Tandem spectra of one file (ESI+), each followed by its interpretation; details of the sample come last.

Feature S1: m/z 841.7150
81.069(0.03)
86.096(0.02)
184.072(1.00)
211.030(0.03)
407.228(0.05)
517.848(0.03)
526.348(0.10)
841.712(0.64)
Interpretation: Fragments are those of a sphingomyelin. Mass fits SM 44:2;O2, C49H97N2O6P, as [M+H]+. Sum composition; the individual chains are not resolved. Observed at 3944 s.
Peak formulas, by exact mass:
- 184.072: C5H15NO4P+
- 407.228: C18H36N2O6P+
- 841.712: precursor

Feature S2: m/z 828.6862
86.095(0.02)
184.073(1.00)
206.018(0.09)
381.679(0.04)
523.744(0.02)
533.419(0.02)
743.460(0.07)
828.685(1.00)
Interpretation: Lipid: PC O-40:2 (C48H94NO7P, [M+H]+). Observed at 3954 s.
Peak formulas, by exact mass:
- 184.073: C5H15NO4P+
- 828.685: precursor

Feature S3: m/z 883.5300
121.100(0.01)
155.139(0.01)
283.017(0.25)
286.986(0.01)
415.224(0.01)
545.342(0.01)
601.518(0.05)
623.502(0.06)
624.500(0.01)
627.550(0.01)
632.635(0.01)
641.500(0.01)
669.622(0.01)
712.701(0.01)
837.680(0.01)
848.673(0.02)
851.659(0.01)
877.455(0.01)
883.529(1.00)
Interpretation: Likely formula C45H81O13P ([M+Na]+, ion C45H81NaO13P+). (p = 0.94). Observed at 3957 s.
Peak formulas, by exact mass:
- 121.100: C9H13+
- 283.017: C6H13NaO9P+
- 883.529: precursor

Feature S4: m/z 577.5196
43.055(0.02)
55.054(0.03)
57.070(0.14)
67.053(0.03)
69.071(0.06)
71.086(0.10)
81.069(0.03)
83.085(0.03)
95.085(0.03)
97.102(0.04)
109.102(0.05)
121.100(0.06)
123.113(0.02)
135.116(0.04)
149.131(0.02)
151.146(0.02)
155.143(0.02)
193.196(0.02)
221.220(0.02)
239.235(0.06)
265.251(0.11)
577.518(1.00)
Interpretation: Composition C37H69O4+; not identified further. Class: Glycerolipids. (p = 0.99). Observed at 3959 s.
Peak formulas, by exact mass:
- 43.055: C3H7+
- 55.054: C4H7+
- 57.070: C4H9+
- 67.053: C5H7+
- 71.086: C5H11+
- 83.085: C6H11+
- 95.085: C7H11+
- 97.102: C7H13+
- 109.102: C8H13+
- 121.100: C9H13+
- 135.116: C10H15+
- 155.143: C10H19O+
- 265.251: C18H33O+
- 577.518: precursor

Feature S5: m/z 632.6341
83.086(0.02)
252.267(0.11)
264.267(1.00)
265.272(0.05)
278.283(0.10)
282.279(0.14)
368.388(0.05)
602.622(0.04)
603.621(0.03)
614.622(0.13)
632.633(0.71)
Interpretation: Composition C42H82NO2+; not identified further. Class: Sphingolipids. (p = 1.00). Observed at 3975 s.
Peak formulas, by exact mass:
- 252.267: C17H34N+
- 264.267: C18H34N+
- 278.283: C19H36N+
- 282.279: C18H36NO+
- 368.388: C24H50NO+
- 614.622: C42H80NO+
- 632.633: precursor

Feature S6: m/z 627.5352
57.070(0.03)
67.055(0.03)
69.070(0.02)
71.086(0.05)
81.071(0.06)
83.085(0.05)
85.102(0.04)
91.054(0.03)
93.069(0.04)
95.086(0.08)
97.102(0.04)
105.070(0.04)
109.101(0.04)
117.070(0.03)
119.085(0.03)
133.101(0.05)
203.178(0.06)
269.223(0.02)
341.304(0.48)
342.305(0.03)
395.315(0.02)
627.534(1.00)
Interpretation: Likely formula C41H72O5 ([M+H-H2O]+, ion C41H71O4+). (p = 0.91). Observed at 3981 s.
Peak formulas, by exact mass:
- 57.070: C4H9+
- 67.055: C5H7+
- 69.070: C5H9+
- 71.086: C5H11+
- 81.071: C6H9+
- 83.085: C6H11+
- 85.102: C6H13+
- 91.054: C7H7+
- 93.069: C7H9+
- 95.086: C7H11+
- 97.102: C7H13+
- 105.070: C8H9+
- 109.101: C8H13+
- 117.070: C9H9+
- 119.085: C9H11+
- 133.101: C10H13+
- 341.304: C21H41O3+
- 395.315: C24H43O4+
- 627.534: precursor

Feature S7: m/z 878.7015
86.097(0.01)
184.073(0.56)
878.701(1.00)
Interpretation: Lipid PC O-44:5 (C52H96NO7P, [M+H]+); chains and positions are not fixed. (p = 0.97). Observed at 3986 s.
Peak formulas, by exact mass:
- 184.073: C5H15NO4P+
- 878.701: precursor

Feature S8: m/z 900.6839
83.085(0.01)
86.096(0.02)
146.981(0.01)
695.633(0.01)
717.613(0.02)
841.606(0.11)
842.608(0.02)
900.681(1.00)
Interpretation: Likely formula C52H96NO7P ([M+Na]+, ion C52H96NNaO7P+). (p = 0.92). Observed at 3988 s.
Peak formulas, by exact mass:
- 83.085: C6H11+
- 86.096: C5H12N+
- 146.981: C2H5NaO4P+
- 841.606: C49H87NaO7P+
- 900.681: precursor

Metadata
Organism: Homo sapiens
Mass spectrometer: 6545 Q-TOF LC/MS
Dataset: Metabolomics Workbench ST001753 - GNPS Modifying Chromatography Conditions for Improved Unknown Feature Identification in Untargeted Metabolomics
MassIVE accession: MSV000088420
